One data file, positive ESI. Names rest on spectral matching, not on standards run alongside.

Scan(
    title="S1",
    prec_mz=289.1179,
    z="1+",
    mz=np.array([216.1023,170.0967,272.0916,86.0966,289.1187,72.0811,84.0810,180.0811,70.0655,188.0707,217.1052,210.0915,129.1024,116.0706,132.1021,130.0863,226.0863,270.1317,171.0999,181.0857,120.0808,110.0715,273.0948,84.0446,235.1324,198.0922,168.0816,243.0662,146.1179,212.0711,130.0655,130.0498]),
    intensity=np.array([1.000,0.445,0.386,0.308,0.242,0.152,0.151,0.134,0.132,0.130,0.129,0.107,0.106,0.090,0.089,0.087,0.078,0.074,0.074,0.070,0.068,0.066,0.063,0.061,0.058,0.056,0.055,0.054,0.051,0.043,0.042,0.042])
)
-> Ion C15H17N2O4+, likely [M+H]+ of C15H16N2O4; structure open. Confidence 0.95. tR 2.0 min.
Ranked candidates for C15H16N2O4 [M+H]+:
- O=C(O)CCC1NC(C(=O)O)Cc2c1[nH]c1ccccc21 (38%)
- not listed (62%)

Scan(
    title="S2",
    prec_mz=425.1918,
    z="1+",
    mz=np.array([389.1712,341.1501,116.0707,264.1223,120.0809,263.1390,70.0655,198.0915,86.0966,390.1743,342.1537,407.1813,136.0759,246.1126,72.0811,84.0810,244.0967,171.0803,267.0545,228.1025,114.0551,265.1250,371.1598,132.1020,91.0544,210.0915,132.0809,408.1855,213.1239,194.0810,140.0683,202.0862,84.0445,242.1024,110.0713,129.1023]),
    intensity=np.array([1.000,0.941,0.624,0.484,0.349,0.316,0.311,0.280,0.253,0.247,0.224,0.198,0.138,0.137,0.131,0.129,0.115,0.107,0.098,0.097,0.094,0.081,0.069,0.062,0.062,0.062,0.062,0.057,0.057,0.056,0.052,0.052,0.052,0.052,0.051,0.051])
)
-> Ion C20H29N2O8+, likely [M+H]+ of C20H28N2O8; structure open. Class: Carboxylic acids and derivatives. Confidence 0.94. tR 2.0 min.
Ranked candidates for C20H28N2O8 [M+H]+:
- O=C(CNC(Cc1ccccc1)C(=O)N1CCCC1C(=O)O)C(O)C(O)C(O)CO (in silico) (13%)
- O=C(O)C1CCCN1C(=O)C(Cc1ccccc1)NCC1(O)OC(CO)C(O)C1O (in silico) (4%)
- not listed (83%)

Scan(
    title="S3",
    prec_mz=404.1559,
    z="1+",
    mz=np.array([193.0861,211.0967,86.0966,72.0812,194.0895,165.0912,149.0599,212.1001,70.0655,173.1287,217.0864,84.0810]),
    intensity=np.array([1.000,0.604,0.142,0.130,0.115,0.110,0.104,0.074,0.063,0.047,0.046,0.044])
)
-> The ion is C17H26NO10+. Class: Organooxygen compounds. Confidence 1.00. tR 2.0 min.

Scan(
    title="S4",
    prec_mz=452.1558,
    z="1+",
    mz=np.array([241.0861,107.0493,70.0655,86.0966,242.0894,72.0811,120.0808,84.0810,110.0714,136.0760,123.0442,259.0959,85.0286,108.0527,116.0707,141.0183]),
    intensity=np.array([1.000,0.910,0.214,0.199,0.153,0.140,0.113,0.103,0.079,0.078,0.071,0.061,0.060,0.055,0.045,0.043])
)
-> The ion is C21H26NO10+. Confidence 0.98. tR 2.0 min.

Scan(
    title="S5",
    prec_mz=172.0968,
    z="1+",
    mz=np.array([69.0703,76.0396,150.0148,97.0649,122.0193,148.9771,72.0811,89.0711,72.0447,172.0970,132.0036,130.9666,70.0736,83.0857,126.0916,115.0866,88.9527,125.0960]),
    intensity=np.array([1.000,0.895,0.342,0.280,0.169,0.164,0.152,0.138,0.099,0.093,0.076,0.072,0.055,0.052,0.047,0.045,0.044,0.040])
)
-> The ion is C8H14NO3+. Class: Carboxylic acids and derivatives. Confidence 1.00. tR 2.0 min.

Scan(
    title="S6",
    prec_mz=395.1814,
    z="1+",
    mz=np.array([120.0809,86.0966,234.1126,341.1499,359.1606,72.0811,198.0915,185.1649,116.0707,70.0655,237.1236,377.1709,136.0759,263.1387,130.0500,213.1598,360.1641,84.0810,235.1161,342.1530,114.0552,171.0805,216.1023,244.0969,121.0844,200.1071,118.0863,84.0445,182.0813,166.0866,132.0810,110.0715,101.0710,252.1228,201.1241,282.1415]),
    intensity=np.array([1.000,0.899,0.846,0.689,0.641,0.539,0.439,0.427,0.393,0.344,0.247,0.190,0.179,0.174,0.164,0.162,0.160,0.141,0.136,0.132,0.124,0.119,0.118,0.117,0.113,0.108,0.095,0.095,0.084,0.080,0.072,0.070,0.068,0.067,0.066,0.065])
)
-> Ion C19H27N2O7+, likely [M+H]+ of C19H26N2O7; structure open. Class: Carboxylic acids and derivatives. Confidence 0.91. tR 2.1 min.

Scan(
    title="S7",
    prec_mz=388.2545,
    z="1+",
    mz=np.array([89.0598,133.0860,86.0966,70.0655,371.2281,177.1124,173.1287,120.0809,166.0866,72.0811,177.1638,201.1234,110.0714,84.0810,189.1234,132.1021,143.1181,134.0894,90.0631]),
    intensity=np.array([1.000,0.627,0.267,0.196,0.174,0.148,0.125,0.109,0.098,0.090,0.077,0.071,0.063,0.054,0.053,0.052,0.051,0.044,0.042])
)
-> The ion is C16H38NO9+. Class: Organooxygen compounds. Confidence 0.99. tR 2.1 min.

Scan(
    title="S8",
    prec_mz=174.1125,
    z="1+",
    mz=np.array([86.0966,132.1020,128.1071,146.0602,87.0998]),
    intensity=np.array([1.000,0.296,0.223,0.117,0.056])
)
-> Putatively N-acetyl-l-leucine (C8H15NO3, [M+H]+): CC(=O)NC(CC(C)C)C(=O)O A positional isomer or stereoisomer could give the same spectrum. (Organic acids and derivatives / Carboxylic acids and derivatives). tR 2.1 min.

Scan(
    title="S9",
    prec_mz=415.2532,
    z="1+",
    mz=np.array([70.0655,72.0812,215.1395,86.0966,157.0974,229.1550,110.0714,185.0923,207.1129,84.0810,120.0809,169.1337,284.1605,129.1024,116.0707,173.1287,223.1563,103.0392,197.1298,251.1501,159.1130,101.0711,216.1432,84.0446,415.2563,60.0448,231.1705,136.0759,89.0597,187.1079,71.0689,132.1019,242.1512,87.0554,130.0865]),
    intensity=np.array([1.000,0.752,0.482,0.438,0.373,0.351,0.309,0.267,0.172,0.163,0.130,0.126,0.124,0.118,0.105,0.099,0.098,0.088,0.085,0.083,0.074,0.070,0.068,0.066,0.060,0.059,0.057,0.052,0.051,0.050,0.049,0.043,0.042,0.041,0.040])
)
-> Ion C19H35N4O6+, likely [M+H]+ of C19H34N4O6; structure open. Confidence 0.91. tR 2.1 min.
Ranked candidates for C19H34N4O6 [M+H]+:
- CCC(C)C(NC(=O)C1CCCN1C(=O)C(NC(=O)C(N)CO)C(C)C)C(=O)O (11%)
- not listed (89%)

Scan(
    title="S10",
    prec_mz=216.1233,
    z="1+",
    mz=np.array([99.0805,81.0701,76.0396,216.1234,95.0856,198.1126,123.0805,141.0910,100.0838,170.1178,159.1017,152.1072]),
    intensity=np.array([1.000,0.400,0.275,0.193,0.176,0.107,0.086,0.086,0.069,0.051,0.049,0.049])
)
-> The ion is C10H18NO4+. Class: Carboxylic acids and derivatives. Confidence 1.00. tR 2.1 min.
Ranked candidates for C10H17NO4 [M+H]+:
- CC1CCCC(CC(=O)NCC(=O)O)O1 (in silico) (9%)
- 2-[(2,4,5-trimethyloxolane-3-carbonyl)amino]acetic acid, CC1OC(C)C(C(=O)NCC(=O)O)C1C (3%)
- not listed (88%)

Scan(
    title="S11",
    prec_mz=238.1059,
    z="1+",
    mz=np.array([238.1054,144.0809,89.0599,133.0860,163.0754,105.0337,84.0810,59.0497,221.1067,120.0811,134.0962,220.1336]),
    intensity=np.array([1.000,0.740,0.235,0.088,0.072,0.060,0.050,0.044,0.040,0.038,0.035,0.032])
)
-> The ion is C10H17NNaO4+. Class: Carboxylic acids and derivatives. This ion alone may not settle the call. Confidence 0.92. tR 2.1 min.

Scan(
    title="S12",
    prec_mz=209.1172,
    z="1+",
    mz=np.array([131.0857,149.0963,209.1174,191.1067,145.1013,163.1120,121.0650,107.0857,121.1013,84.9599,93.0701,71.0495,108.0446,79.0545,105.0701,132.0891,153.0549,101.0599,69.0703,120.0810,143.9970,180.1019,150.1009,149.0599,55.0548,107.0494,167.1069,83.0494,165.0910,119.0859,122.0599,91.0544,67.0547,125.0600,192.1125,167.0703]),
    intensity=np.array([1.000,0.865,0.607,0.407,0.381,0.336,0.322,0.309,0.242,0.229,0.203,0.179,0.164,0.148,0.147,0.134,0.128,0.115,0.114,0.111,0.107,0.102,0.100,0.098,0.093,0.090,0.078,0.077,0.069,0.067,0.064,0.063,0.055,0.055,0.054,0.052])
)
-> Formula only (level 4): ion C12H17O3+; adduct uncertain. tR 2.2 min.

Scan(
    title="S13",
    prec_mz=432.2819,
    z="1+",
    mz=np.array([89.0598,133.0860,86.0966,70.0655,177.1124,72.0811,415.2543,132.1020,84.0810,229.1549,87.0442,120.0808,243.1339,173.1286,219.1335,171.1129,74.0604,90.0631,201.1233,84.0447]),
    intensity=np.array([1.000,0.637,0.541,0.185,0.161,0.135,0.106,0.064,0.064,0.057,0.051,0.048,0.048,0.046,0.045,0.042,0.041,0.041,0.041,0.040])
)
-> The ion is C18H42NO10+. Class: Organooxygen compounds. Confidence 1.00. tR 2.2 min.

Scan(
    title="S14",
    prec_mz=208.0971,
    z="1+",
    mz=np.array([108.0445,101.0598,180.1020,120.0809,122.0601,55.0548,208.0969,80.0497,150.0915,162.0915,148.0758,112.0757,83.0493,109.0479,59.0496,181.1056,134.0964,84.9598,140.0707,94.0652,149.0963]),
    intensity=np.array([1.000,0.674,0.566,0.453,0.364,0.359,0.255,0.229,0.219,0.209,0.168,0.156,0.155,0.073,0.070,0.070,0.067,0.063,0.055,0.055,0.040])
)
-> The ion is C11H14NO3+. Confidence 0.99. tR 2.2 min.

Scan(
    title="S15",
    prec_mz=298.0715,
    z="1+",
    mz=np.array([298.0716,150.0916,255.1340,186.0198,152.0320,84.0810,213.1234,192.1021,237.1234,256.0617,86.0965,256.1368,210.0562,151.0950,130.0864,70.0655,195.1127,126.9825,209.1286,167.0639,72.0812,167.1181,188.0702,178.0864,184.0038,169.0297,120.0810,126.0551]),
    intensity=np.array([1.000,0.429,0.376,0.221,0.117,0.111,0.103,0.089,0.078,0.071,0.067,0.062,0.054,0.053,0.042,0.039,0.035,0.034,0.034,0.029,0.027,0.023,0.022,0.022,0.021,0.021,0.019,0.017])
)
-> Ion C11H17NNaO5S+, likely [M+Na]+ of C11H17NO5S; structure open. Class: Carboxylic acids and derivatives. This ion alone may not settle the call. Confidence 0.90. tR 2.2 min.

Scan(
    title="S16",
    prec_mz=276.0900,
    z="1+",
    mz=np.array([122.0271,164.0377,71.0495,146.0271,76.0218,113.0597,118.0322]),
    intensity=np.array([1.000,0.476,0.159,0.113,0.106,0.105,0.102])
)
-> Ion C11H18NO5S+, likely [M+H]+ of C11H17NO5S; structure open. Class: Carboxylic acids and derivatives. Confidence 0.99. tR 2.3 min.
Ranked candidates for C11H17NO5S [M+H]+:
- CC=CC(CC(=O)O)SCC(NC(C)=O)C(=O)O (in silico) (17%)
- 6-[(2S)-2-acetamido-2-carboxyethyl]sulfanylhex-3-enoic acid, CC(=O)NC(CSCCC=CCC(=O)O)C(=O)O (5%)
- not listed (78%)

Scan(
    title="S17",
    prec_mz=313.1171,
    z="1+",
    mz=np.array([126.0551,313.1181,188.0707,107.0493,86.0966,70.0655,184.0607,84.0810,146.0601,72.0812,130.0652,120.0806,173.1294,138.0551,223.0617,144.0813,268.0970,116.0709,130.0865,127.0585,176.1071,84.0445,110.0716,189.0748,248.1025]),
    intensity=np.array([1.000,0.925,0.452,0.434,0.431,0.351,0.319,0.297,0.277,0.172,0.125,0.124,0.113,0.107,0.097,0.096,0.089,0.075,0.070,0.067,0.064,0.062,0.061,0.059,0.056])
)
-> Ion C17H17N2O4+, likely [M+H]+ of C17H16N2O4; structure open. Confidence 0.94. tR 2.3 min.
Ranked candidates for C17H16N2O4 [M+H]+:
- Calipyridone C, Cc1cc(O)cc(=O)n1C(Cc1c[nH]c2ccccc12)C(=O)O (50%)
- 2-(2,6-dihydroxyanilino)-3-(1H-indol-3-yl)propanoic acid, O=C(O)C(Cc1c[nH]c2ccccc12)Nc1c(O)cccc1O (3%)
- not listed (47%)

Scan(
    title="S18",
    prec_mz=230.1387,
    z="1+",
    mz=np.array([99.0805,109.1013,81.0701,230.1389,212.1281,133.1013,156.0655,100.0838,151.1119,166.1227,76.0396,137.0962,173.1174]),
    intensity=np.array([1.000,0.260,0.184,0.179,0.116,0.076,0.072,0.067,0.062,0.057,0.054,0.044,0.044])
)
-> The ion is C11H20NO4+. Class: Carboxylic acids and derivatives. Confidence 1.00. tR 2.3 min.

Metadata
Sample origin: Mus musculus
Mass spectrometer: QExactive
Run details: time: 1 week; strain: DBA/2J; material: feces
Project: Mouse Paroxetine administration
